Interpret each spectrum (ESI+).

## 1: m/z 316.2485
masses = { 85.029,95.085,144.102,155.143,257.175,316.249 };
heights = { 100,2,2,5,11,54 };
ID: Level 3: CAR 10:0 | C17H33NO4 | [M+H]+. RT = 484 s

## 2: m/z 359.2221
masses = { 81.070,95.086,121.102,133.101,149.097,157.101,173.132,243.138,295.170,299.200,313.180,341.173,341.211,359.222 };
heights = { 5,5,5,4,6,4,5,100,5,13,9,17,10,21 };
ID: The ion is C22H31O4+. RT = 490 s

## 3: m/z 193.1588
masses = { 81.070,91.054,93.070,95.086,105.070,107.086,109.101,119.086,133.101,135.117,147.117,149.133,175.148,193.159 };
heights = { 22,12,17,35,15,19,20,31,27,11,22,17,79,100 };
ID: Level 3: related to the [M+H-2H2O]+ ion of 12-Hydroxy lauric acid, O=C(O)CCCCCCCCCCCO, with +C (+12.0000 Da). That gives C13H21O+. The link is tentative. RT = 491 s

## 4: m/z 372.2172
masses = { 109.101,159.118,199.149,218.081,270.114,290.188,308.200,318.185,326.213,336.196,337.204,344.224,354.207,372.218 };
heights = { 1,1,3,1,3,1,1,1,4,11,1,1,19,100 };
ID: The ion is C22H30NO4+. RT = 494 s

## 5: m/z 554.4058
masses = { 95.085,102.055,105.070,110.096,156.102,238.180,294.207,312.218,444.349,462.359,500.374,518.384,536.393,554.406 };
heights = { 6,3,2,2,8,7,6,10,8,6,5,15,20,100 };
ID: C31H56NO7+; most likely C31H55NO7 as [M+H]+. No structure assigned. RT = 503 s

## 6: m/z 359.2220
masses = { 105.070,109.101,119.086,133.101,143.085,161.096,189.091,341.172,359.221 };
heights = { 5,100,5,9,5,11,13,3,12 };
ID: The ion is C22H31O4+. RT = 531 s

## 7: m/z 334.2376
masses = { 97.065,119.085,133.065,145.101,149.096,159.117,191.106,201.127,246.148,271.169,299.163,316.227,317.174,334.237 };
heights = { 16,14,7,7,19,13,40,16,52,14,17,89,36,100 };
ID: The ion is C20H32NO3+. RT = 538 s

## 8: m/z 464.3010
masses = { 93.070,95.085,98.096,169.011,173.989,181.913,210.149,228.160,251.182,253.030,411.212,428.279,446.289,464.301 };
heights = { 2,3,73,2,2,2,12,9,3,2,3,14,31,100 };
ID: The ion is C26H42NO6+. RT = 542 s

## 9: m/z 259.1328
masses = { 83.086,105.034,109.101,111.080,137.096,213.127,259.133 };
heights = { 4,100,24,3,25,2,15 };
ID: The ion is C16H19O3+. RT = 549 s

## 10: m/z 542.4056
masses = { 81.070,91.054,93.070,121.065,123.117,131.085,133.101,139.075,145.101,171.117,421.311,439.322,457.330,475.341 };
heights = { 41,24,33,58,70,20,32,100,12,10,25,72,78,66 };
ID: C30H56NO7+; most likely C30H52O7 as [M+NH4]+. No structure assigned. RT = 557 s

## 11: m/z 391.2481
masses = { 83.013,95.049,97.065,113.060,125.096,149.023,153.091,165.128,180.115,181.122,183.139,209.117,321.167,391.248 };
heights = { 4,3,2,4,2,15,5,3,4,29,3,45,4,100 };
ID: C23H35O5+; most likely C23H34O5 as [M+H]+. No structure assigned. RT = 559 s

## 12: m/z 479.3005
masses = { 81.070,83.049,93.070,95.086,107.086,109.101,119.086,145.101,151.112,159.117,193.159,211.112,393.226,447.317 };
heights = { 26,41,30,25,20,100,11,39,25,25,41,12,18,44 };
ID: The ion is C27H43O7+. RT = 563 s

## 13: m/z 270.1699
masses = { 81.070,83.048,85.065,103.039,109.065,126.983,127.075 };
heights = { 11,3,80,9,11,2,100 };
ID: Precursor ion composition C14H24NO4+; no structure assigned. RT = 570 s

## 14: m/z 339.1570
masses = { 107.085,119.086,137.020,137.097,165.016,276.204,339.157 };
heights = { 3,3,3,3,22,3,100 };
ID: The ion is C19H24NaO4+. This ion alone may not settle the call. RT = 571 s

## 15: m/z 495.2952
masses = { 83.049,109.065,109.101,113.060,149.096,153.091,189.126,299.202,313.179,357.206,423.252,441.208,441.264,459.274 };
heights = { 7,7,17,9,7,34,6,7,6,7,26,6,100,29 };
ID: The ion is C27H43O8+. RT = 577 s

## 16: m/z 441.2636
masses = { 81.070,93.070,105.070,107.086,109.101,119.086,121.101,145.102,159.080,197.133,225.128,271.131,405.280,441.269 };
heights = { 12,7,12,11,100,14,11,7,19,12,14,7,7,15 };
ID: Ion formula probably C27H37O5+. Possibly an in-source product of scan 15. RT = 578 s

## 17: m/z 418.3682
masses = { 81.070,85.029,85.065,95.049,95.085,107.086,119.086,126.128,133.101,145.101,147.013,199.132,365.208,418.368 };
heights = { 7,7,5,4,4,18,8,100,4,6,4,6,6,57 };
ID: The ion is C27H48NO2+. RT = 580 s

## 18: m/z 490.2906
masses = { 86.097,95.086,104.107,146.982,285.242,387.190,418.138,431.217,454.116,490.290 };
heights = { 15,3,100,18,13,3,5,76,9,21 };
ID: Lipid LPC 14:0 (C22H46NO7P, [M+Na]+), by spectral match. The spectrum gives chain length, not branching or attachment site. RT = 582 s

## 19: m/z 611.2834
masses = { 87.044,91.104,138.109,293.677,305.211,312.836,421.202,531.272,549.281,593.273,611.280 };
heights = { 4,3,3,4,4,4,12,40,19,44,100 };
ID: C32H44NaO10+; most likely C32H44O10 as [M+Na]+. No structure assigned. Class: Macrolides and analogues. RT = 583 s

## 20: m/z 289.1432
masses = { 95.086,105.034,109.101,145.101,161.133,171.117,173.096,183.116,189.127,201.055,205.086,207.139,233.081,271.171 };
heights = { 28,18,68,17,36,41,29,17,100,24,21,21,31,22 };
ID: The ion is C17H21O4+. RT = 585 s

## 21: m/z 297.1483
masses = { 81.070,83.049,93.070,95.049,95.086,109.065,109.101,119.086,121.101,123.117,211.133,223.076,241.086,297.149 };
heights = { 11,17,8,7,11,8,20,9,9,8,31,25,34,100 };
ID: The ion is C19H21O3+. RT = 586 s

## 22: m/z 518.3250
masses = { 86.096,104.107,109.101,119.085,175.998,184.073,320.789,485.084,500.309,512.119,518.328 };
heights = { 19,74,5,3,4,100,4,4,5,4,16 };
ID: Lipid: LPC 18:3 (C26H48NO7P, [M+H]+). RT = 587 s

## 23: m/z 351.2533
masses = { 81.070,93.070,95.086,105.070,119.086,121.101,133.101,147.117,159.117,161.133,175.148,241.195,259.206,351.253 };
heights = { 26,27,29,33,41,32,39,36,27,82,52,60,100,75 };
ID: The ion is C21H35O4+. RT = 591 s

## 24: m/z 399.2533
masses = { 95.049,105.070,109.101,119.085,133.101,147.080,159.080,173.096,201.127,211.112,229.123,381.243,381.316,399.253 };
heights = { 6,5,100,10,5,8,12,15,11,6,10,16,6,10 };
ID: The ion is C25H35O4+. RT = 594 s

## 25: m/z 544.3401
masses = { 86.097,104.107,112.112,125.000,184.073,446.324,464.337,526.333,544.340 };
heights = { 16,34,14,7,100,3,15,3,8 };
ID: Fragments are those of a lysophosphatidylcholine. Mass fits LPC 20:4, C28H50NO7P, as [M+H]+. Double-bond position and branching are not determined. RT = 597 s

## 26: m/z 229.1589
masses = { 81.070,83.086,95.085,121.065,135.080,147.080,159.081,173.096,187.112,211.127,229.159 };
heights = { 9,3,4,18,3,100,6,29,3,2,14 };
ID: The ion is C16H21O+. RT = 604 s

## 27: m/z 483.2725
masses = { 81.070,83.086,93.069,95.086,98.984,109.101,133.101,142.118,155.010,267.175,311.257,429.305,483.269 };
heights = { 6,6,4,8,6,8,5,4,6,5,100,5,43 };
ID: C22H44O9P+; most likely C22H43O9P as [M+H]+. No structure assigned. RT = 607 s

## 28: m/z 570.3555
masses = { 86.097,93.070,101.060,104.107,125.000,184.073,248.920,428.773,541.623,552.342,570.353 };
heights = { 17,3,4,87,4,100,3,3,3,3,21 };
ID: [M+H]+ of LPC 22:5, C30H52NO7P (rule-based lipid annotation). RT = 608 s

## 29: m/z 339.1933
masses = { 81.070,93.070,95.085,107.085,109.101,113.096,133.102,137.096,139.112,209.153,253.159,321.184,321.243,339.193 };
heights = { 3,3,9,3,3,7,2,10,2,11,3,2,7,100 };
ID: The ion is C20H28NaO3+. This ion alone may not settle the call. RT = 611 s

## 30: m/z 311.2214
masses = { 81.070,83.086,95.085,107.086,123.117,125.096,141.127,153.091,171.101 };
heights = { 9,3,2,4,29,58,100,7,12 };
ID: Ion formula probably C18H31O4+. RT = 612 s

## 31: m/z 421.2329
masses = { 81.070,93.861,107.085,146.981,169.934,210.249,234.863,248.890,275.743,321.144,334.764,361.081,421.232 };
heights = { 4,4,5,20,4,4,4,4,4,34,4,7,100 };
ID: Tri(butoxyethyl)phosphate, CCCCOCCOP(=O)(OCCOCCCC)OCCOCCCC or a close isomer (C18H39O7P, [M+Na]+). Class: Organic phosphoric acids and derivatives. RT = 627 s.
Ranked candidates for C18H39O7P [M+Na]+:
- Tri(butoxyethyl)phosphate, CCCCOCCOP(=O)(OCCOCCCC)OCCOCCCC (0.50)
- other (0.50)

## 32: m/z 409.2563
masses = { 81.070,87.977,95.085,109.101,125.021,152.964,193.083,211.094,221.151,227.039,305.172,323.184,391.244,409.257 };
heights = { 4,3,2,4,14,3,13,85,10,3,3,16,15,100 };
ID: C21H38NaO6+; most likely C21H38O6 as [M+Na]+. No structure assigned. RT = 630 s.
Ranked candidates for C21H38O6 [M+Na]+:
- CCC(=O)C(C)C(O)C(C)C(=O)OC1C(C)C(C(C)C)OC(O)(CC)C1C (0.31)
- other (0.69)

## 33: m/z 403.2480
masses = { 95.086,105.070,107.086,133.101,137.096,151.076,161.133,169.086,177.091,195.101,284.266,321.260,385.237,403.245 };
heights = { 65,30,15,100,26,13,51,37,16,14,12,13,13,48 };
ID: The ion is C24H35O5+. RT = 631 s

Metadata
Source given for the study: environmental samples
Acquired on: Q Exactive
Run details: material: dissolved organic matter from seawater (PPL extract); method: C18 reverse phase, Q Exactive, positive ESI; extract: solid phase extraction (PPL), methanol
Dataset: Lab ETNP 2017 and 2018
Accession: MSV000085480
